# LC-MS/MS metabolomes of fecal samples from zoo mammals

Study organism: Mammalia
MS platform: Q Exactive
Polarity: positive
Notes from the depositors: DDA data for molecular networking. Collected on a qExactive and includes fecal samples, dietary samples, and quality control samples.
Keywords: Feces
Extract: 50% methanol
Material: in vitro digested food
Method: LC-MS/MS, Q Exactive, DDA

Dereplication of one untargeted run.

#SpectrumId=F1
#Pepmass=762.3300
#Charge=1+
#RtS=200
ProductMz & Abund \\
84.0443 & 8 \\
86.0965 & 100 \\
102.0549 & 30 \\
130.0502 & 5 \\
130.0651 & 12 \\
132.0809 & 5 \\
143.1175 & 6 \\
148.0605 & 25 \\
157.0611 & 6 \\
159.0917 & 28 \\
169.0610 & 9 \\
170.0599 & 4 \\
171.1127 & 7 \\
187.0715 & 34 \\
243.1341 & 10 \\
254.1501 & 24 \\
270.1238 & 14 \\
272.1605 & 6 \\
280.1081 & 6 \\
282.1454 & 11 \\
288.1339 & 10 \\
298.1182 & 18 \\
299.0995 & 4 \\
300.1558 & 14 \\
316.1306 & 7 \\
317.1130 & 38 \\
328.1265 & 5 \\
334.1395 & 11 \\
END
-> C34H48N7O13+; most likely C34H47N7O13 as [M+H]+. No structure assigned. Class: Polypeptides.
Candidates for C34H47N7O13 [M+H]+, with the chance of each: 0.18 CCC(C)C(NC(=O)CNC(=O)C(N)CCC(=O)O)C(=O)NC(CCC(=O)O)C(=O)NC(Cc1c[nH]c2ccccc12)C(=O)NC(CCC(=O)O)C(=O)O (in silico); 0.82 other
Peak formulas, by exact mass: 334.1395 = C16H20N3O5+; 317.1130 = C16H17N2O5+; 316.1306 = C17H14N7+; 298.1182 = C16H16N3O3+; 288.1339 = C15H18N3O3+; 280.1081 = C16H14N3O2+; 272.1605 = C12H22N3O4+; 270.1238 = C15H16N3O2+; 254.1501 = C12H20N3O3+; 243.1341 = C11H19N2O4+; 187.0715 = C7H11N2O4+; 171.1127 = C8H15N2O2+; 170.0599 = C11H8NO+; 169.0610 = C7H9N2O3+; 159.0917 = C10H11N2+; 157.0611 = C6H9N2O3+; 148.0605 = C5H10NO4+; 143.1175 = C7H15N2O+; 132.0809 = C9H10N+; 130.0651 = C9H8N+; 130.0502 = C5H8NO3+; 102.0549 = C4H8NO2+; 86.0965 = C5H12N+; 84.0443 = C4H6NO+

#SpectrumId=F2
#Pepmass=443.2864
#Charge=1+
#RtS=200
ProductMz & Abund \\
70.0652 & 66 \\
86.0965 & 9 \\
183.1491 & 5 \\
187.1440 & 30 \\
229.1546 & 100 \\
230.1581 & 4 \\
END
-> C21H39N4O6+; most likely C21H38N4O6 as [M+H]+. No structure assigned.
Peak formulas, by exact mass: 229.1546 = C11H21N2O3+; 187.1440 = C9H19N2O2+; 183.1491 = C10H19N2O+; 86.0965 = C5H12N+; 70.0652 = C4H8N+

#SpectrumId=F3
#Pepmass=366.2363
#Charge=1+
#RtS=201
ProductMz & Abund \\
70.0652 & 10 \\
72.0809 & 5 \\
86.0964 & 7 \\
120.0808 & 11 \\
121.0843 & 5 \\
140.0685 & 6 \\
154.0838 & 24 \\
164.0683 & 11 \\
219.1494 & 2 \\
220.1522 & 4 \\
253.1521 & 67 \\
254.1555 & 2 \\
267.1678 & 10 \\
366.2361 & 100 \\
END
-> C17H33N3NaO4+; most likely C17H33N3O4 as [M+Na]+. No structure assigned.
Peak formulas, by exact mass: 366.2361 = precursor; 267.1678 = C12H24N2NaO3+ (C5H9NO lost); 253.1521 = C11H22N2NaO3+; 164.0683 = C7H11NNaO2+; 154.0838 = C6H13NNaO2+; 140.0685 = C5H11NNaO2+; 120.0808 = C8H10N+; 86.0964 = C5H12N+; 72.0809 = C4H10N+; 70.0652 = C4H8N+

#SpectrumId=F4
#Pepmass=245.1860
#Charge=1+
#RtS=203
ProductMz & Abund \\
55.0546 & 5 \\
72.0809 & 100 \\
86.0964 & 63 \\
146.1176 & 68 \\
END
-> C12H25N2O3+; most likely C12H24N2O3 as [M+H]+. No structure assigned. Class: Carboxylic acids and derivatives.
Peak formulas, by exact mass: 146.1176 = C7H16NO2+ (C5H9NO lost); 86.0964 = C5H12N+; 72.0809 = C4H10N+; 55.0546 = C4H7+

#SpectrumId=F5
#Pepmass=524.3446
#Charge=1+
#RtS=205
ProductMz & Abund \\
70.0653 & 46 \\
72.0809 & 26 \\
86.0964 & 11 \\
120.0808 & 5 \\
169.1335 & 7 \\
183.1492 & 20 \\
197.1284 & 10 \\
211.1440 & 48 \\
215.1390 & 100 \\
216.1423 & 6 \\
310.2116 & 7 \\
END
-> C26H46N5O6+; most likely C26H45N5O6 as [M+H]+. No structure assigned. Class: Polypeptides.
Peak formulas, by exact mass: 310.2116 = C16H28N3O3+; 215.1390 = C10H19N2O3+; 211.1440 = C11H19N2O2+; 197.1284 = C10H17N2O2+; 183.1492 = C10H19N2O+; 169.1335 = C9H17N2O+; 120.0808 = C8H10N+; 86.0964 = C5H12N+; 72.0809 = C4H10N+; 70.0653 = C4H8N+

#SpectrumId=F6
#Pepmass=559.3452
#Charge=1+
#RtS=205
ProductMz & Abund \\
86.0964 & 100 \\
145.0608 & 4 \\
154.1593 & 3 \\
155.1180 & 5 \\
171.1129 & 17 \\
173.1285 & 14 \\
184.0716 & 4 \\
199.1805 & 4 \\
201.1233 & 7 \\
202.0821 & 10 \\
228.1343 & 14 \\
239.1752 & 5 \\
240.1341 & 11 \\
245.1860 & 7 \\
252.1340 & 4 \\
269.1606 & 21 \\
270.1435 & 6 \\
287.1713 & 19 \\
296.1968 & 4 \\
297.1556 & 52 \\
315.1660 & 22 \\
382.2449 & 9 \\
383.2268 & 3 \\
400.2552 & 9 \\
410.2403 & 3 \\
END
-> C25H47N6O8+; most likely C25H46N6O8 as [M+H]+. No structure assigned. Class: Carboxylic acids and derivatives.
Peak formulas, by exact mass: 400.2552 = C18H34N5O5+; 382.2449 = C18H32N5O4+; 315.1660 = C13H23N4O5+; 297.1556 = C13H21N4O4+; 296.1968 = C15H26N3O3+; 287.1713 = C12H23N4O4+; 269.1606 = C12H21N4O3+; 252.1340 = C12H18N3O3+; 245.1860 = C12H25N2O3+; 240.1341 = C11H18N3O3+; 239.1752 = C13H23N2O2+; 228.1343 = C10H18N3O3+; 202.0821 = C7H12N3O4+; 201.1233 = C9H17N2O3+; 199.1805 = C11H23N2O+; 184.0716 = C7H10N3O3+; 173.1285 = C8H17N2O2+; 171.1129 = C8H15N2O2+; 155.1180 = C8H15N2O+; 145.0608 = C5H9N2O3+; 86.0964 = C5H12N+

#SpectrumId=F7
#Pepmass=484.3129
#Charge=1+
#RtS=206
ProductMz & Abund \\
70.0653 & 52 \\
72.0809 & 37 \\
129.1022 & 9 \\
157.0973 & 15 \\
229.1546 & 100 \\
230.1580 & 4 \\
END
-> Composition C23H42N5O6+; not identified further. Class: Polypeptides.
Peak formulas, by exact mass: 229.1546 = C11H21N2O3+; 157.0973 = C7H13N2O2+; 129.1022 = C6H13N2O+; 72.0809 = C4H10N+; 70.0653 = C4H8N+

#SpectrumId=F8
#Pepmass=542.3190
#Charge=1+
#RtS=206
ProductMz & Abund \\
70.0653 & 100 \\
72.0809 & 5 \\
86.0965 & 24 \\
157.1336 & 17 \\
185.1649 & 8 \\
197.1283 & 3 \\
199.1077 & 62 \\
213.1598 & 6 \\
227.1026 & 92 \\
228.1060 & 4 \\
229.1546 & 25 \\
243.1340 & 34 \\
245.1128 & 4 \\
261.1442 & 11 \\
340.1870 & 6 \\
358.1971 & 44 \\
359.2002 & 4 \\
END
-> C25H44N5O8+; most likely C25H43N5O8 as [M+H]+. No structure assigned. Class: Polypeptides.
Peak formulas, by exact mass: 358.1971 = C16H28N3O6+; 340.1870 = C16H26N3O5+; 261.1442 = C11H21N2O5+; 243.1340 = C11H19N2O4+; 229.1546 = C11H21N2O3+; 227.1026 = C10H15N2O4+; 213.1598 = C11H21N2O2+; 199.1077 = C9H15N2O3+; 185.1649 = C10H21N2O+; 157.1336 = C8H17N2O+; 86.0965 = C5H12N+; 72.0809 = C4H10N+; 70.0653 = C4H8N+

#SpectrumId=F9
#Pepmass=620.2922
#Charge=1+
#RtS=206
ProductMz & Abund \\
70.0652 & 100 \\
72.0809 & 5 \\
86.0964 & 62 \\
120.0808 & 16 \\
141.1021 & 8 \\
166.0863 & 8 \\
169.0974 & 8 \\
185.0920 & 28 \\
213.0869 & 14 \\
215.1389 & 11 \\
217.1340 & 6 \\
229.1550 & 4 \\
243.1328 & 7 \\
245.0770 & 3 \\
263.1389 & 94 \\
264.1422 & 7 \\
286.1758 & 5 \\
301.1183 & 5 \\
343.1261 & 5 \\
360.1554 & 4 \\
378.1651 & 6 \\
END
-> C29H42N5O10+; most likely C29H41N5O10 as [M+H]+. No structure assigned. Class: Polypeptides.
Candidates for C29H41N5O10 [M+H]+, with the chance of each: 0.20 CCC(C)C(N)C(=O)NC(CCC(=O)O)C(=O)NC(CC(=O)O)C(=O)N1CCCC1C(=O)NC(Cc1ccccc1)C(=O)O (in silico); 0.80 other
Peak formulas, by exact mass: 378.1651 = C18H24N3O6+; 301.1183 = C16H17N2O4+; 286.1758 = C13H24N3O4+; 263.1389 = C14H19N2O3+; 229.1550 = C11H21N2O3+; 217.1340 = C13H17N2O+; 215.1389 = C10H19N2O3+; 213.0869 = C9H13N2O4+; 185.0920 = C8H13N2O3+; 169.0974 = C8H13N2O2+; 166.0863 = C9H12NO2+; 141.1021 = C7H13N2O+; 120.0808 = C8H10N+; 86.0964 = C5H12N+; 72.0809 = C4H10N+; 70.0652 = C4H8N+

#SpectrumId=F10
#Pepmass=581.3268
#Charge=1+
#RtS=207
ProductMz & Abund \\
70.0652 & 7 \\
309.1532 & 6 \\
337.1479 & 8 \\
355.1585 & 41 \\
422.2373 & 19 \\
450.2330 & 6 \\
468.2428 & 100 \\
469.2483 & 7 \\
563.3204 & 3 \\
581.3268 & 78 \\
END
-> C25H46N6NaO8+; most likely C25H46N6O8 as [M+Na]+. No structure assigned.
Peak formulas, by exact mass: 581.3268 = precursor; 468.2428 = C19H35N5NaO7+; 450.2330 = C19H33N5NaO6+; 422.2373 = C18H33N5NaO5+; 355.1585 = C13H24N4NaO6+; 337.1479 = C13H22N4NaO5+; 309.1532 = C12H22N4NaO4+; 70.0652 = C4H8N+

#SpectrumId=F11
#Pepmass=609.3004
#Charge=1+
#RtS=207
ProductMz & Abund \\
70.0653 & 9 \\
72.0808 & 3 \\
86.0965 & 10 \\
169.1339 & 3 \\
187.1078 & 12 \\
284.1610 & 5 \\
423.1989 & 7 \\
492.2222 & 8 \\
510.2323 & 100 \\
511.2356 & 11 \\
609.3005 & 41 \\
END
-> C29H42N6NaO7+; most likely C29H42N6O7 as [M+Na]+. No structure assigned.
Peak formulas, by exact mass: 609.3005 = precursor; 510.2323 = C24H33N5NaO6+ (C5H9NO lost); 492.2222 = C24H31N5NaO5+; 284.1610 = C13H22N3O4+; 187.1078 = C8H15N2O3+; 86.0965 = C5H12N+; 70.0653 = C4H8N+

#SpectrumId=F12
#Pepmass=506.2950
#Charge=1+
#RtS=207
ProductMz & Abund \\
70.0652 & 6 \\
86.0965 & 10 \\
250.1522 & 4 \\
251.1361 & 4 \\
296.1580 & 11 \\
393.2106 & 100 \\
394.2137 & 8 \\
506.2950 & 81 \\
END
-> C23H41N5NaO6+; most likely C23H41N5O6 as [M+Na]+. No structure assigned.
Peak formulas, by exact mass: 506.2950 = precursor; 393.2106 = C17H30N4NaO5+; 296.1580 = C12H23N3NaO4+; 251.1361 = C11H20N2NaO3+; 250.1522 = C11H21N3NaO2+; 86.0965 = C5H12N+; 70.0652 = C4H8N+

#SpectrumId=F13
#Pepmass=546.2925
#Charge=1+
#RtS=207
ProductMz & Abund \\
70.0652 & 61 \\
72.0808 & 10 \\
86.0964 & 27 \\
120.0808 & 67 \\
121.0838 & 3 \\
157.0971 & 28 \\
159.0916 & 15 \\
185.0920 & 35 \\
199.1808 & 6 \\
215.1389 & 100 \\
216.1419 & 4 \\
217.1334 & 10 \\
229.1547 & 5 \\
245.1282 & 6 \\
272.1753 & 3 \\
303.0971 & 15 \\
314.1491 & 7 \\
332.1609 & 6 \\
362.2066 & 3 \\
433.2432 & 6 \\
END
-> C27H40N5O7+; most likely C27H39N5O7 as [M+H]+. No structure assigned. Class: Polypeptides.
Candidates for C27H39N5O7 [M+H]+, with the chance of each: 0.22 CC(C)C(NC(=O)C1CCCN1C(=O)C(CO)NC(=O)C1CCCN1C(=O)C(N)Cc1ccccc1)C(=O)O (in silico); 0.78 other
Peak formulas, by exact mass: 433.2432 = C22H33N4O5+; 332.1609 = C17H22N3O4+; 314.1491 = C17H20N3O3+; 303.0971 = C15H15N2O5+; 245.1282 = C14H17N2O2+; 229.1547 = C11H21N2O3+; 217.1334 = C13H17N2O+; 215.1389 = C10H19N2O3+; 199.1808 = C11H23N2O+; 185.0920 = C8H13N2O3+; 159.0916 = C10H11N2+; 157.0971 = C7H13N2O2+; 120.0808 = C8H10N+; 86.0964 = C5H12N+; 72.0808 = C4H10N+; 70.0652 = C4H8N+

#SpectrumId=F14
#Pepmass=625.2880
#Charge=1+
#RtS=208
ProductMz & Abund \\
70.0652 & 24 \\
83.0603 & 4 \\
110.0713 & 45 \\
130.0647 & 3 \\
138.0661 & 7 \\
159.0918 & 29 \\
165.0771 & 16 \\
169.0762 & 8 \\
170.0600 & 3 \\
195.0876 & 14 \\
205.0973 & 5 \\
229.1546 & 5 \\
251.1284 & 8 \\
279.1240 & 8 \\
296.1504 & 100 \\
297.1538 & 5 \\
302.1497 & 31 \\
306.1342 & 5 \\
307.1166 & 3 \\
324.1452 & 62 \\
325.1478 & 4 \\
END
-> Composition C33H37N8O5+; not identified further. Class: Polypeptides.
Peak formulas, by exact mass: 324.1452 = C17H18N5O2+; 302.1497 = C16H20N3O3+; 296.1504 = C16H18N5O+; 279.1240 = C16H15N4O+; 229.1546 = C11H21N2O3+; 205.0973 = C11H13N2O2+; 195.0876 = C8H11N4O2+; 169.0762 = C11H9N2+; 165.0771 = C7H9N4O+; 159.0918 = C10H11N2+; 138.0661 = C6H8N3O+; 110.0713 = C5H8N3+; 83.0603 = C4H7N2+; 70.0652 = C4H8N+

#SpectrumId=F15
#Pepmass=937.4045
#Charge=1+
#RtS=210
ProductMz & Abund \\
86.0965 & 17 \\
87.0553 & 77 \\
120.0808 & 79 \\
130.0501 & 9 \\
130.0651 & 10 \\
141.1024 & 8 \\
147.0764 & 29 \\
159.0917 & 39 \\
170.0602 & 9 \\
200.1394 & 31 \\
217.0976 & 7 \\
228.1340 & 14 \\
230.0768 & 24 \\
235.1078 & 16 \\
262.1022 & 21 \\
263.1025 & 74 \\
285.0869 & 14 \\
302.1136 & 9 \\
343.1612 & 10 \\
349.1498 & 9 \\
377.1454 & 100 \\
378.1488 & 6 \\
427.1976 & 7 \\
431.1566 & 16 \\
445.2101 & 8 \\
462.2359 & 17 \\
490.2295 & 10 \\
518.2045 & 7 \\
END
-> C43H57N10O14+; most likely C43H56N10O14 as [M+H]+. No structure assigned. Class: Polypeptides.
Peak formulas, by exact mass: 343.1612 = C14H23N4O6+; 302.1136 = C15H16N3O4+; 285.0869 = C15H13N2O4+; 263.1025 = C13H15N2O4+; 262.1022 = C7H14N6O5+•; 235.1078 = C12H15N2O3+; 230.0768 = C8H12N3O5+; 228.1340 = C10H18N3O3+; 217.0976 = C12H13N2O2+; 200.1394 = C9H18N3O2+; 170.0602 = C11H8NO+; 159.0917 = C10H11N2+; 147.0764 = C5H11N2O3+; 141.1024 = C7H13N2O+; 130.0651 = C9H8N+; 130.0501 = C5H8NO3+; 120.0808 = C8H10N+; 87.0553 = C3H7N2O+; 86.0965 = C5H12N+

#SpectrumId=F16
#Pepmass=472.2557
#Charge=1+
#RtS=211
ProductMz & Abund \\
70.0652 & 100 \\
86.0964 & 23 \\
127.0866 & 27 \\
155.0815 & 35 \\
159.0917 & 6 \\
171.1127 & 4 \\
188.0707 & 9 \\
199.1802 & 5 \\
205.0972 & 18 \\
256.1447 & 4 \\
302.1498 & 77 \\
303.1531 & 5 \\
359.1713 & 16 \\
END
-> C24H34N5O5+; most likely C24H33N5O5 as [M+H]+. No structure assigned. Class: Polypeptides.
Candidates for C24H33N5O5 [M+H]+, with the chance of each: 0.17 CC(C)CC(N)C(=O)NCC(=O)N1CCCC1C(=O)NC(Cc1c[nH]c2ccccc12)C(=O)O (in silico); 0.03 CCC(C)C(N)C(=O)NCC(=O)N1CCCC1C(=O)NC(Cc1c[nH]c2ccccc12)C(=O)O (in silico); 0.80 other
Peak formulas, by exact mass: 359.1713 = C18H23N4O4+; 302.1498 = C16H20N3O3+; 256.1447 = C15H18N3O+; 205.0972 = C11H13N2O2+; 199.1802 = C11H23N2O+; 188.0707 = C11H10NO2+; 171.1127 = C8H15N2O2+; 159.0917 = C10H11N2+; 155.0815 = C7H11N2O2+; 127.0866 = C6H11N2O+; 86.0964 = C5H12N+; 70.0652 = C4H8N+

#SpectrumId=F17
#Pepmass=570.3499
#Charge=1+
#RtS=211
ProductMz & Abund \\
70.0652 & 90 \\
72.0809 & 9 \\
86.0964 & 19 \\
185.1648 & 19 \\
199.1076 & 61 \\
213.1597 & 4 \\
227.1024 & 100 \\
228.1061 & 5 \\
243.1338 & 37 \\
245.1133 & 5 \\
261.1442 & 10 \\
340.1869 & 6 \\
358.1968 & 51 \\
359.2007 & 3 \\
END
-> C27H48N5O8+; most likely C27H47N5O8 as [M+H]+. No structure assigned. Class: Polypeptides.
Peak formulas, by exact mass: 358.1968 = C16H28N3O6+; 340.1869 = C16H26N3O5+; 261.1442 = C11H21N2O5+; 245.1133 = C10H17N2O5+; 243.1338 = C11H19N2O4+; 227.1024 = C10H15N2O4+; 199.1076 = C9H15N2O3+; 185.1648 = C10H21N2O+; 86.0964 = C5H12N+; 72.0809 = C4H10N+; 70.0652 = C4H8N+

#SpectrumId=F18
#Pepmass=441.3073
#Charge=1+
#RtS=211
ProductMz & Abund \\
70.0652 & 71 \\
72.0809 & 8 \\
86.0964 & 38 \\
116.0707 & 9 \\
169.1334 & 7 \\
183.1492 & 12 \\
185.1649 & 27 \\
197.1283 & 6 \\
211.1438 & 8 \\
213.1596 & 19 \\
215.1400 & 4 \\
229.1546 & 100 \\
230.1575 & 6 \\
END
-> C22H41N4O5+; most likely C22H40N4O5 as [M+H]+. No structure assigned. Class: Polypeptides.
Peak formulas, by exact mass: 229.1546 = C11H21N2O3+; 213.1596 = C11H21N2O2+; 211.1438 = C11H19N2O2+; 197.1283 = C10H17N2O2+; 185.1649 = C10H21N2O+; 183.1492 = C10H19N2O+; 169.1334 = C9H17N2O+; 116.0707 = C5H10NO2+; 86.0964 = C5H12N+; 72.0809 = C4H10N+; 70.0652 = C4H8N+

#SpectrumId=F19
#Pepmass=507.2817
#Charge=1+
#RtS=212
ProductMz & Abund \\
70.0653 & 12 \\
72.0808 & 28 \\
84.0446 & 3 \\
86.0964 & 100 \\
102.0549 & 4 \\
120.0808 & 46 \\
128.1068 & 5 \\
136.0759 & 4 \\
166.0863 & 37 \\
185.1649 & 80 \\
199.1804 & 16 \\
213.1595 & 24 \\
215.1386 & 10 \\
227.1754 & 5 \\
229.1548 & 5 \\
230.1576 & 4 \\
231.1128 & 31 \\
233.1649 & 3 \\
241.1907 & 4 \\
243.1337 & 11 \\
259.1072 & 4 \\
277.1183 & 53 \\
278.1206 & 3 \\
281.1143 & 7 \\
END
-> C25H39N4O7+; most likely C25H38N4O7 as [M+H]+. No structure assigned.
Peak formulas, by exact mass: 277.1183 = C14H17N2O4+; 259.1072 = C14H15N2O3+; 243.1337 = C11H19N2O4+; 241.1907 = C13H25N2O2+; 231.1128 = C13H15N2O2+; 229.1548 = C11H21N2O3+; 227.1754 = C12H23N2O2+; 215.1386 = C10H19N2O3+; 213.1595 = C11H21N2O2+; 199.1804 = C11H23N2O+; 185.1649 = C10H21N2O+; 166.0863 = C9H12NO2+; 136.0759 = C8H10NO+; 128.1068 = C7H14NO+; 120.0808 = C8H10N+; 86.0964 = C5H12N+; 72.0808 = C4H10N+; 70.0653 = C4H8N+

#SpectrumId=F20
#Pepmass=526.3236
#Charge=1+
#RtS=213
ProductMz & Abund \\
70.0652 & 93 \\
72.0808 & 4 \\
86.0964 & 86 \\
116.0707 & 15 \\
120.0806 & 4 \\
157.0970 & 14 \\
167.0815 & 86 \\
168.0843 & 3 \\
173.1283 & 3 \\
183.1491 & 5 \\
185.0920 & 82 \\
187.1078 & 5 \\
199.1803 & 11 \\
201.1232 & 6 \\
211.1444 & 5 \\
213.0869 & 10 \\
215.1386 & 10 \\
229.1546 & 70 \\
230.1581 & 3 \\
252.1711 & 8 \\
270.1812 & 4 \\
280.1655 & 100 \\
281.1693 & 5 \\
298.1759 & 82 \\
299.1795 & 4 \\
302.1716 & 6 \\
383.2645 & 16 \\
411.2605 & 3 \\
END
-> C25H44N5O7+; most likely C25H43N5O7 as [M+H]+. No structure assigned. Class: Polypeptides.
Peak formulas, by exact mass: 383.2645 = C19H35N4O4+; 302.1716 = C13H24N3O5+; 298.1759 = C14H24N3O4+; 280.1655 = C14H22N3O3+; 270.1812 = C13H24N3O3+; 252.1711 = C13H22N3O2+; 229.1546 = C11H21N2O3+; 215.1386 = C10H19N2O3+; 213.0869 = C9H13N2O4+; 211.1444 = C11H19N2O2+; 201.1232 = C9H17N2O3+; 199.1803 = C11H23N2O+; 187.1078 = C8H15N2O3+; 185.0920 = C8H13N2O3+; 183.1491 = C10H19N2O+; 167.0815 = C8H11N2O2+; 157.0970 = C7H13N2O2+; 116.0707 = C5H10NO2+; 86.0964 = C5H12N+; 70.0652 = C4H8N+

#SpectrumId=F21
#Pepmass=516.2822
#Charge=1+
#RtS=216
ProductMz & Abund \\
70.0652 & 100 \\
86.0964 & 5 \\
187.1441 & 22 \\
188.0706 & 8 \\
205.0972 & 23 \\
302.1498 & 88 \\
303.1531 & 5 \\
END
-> C26H38N5O6+; most likely C26H37N5O6 as [M+H]+. No structure assigned.
Candidates for C26H37N5O6 [M+H]+, with the chance of each: 0.13 CCC(C)C(NC(=O)C(N)C(C)O)C(=O)N1CCCC1C(=O)NC(Cc1c[nH]c2ccccc12)C(=O)O (in silico); 0.07 CC(C)CC(NC(=O)C(N)C(C)O)C(=O)N1CCCC1C(=O)NC(Cc1c[nH]c2ccccc12)C(=O)O (in silico); 0.80 other
Peak formulas, by exact mass: 302.1498 = C16H20N3O3+; 205.0972 = C11H13N2O2+; 188.0706 = C11H10NO2+; 187.1441 = C9H19N2O2+; 86.0964 = C5H12N+; 70.0652 = C4H8N+

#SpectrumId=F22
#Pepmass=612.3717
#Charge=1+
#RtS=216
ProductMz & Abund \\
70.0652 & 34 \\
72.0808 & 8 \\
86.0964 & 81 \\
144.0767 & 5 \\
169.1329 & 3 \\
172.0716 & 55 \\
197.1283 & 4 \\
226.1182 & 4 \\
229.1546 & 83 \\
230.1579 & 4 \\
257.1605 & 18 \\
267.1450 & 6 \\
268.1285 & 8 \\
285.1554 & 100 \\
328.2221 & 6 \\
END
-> Composition C28H50N7O8+; not identified further.
Peak formulas, by exact mass: 268.1285 = C12H18N3O4+; 267.1450 = C12H19N4O3+; 257.1605 = C11H21N4O3+; 229.1546 = C11H21N2O3+; 197.1283 = C10H17N2O2+; 172.0716 = C6H10N3O3+; 144.0767 = C5H10N3O2+; 86.0964 = C5H12N+; 72.0808 = C4H10N+; 70.0652 = C4H8N+
